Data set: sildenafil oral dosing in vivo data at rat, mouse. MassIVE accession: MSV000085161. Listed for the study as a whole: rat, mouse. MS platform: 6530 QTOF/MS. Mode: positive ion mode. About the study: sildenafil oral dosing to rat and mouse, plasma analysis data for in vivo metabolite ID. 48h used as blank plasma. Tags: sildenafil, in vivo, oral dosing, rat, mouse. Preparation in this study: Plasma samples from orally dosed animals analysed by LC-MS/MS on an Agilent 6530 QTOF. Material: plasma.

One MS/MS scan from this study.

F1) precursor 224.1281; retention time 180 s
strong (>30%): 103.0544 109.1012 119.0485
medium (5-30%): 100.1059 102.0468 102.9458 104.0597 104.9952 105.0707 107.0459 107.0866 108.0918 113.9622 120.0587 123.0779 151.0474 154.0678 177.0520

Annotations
F1 (224.1281): The ion is C12H18NO3+. Confidence 0.99.
Assigned peaks: 102.0468 = C8H6+•; 103.0544 = C8H7+; 105.0707 = C8H9+; 109.1012 = C8H13+; 119.0485 = C8H7O+
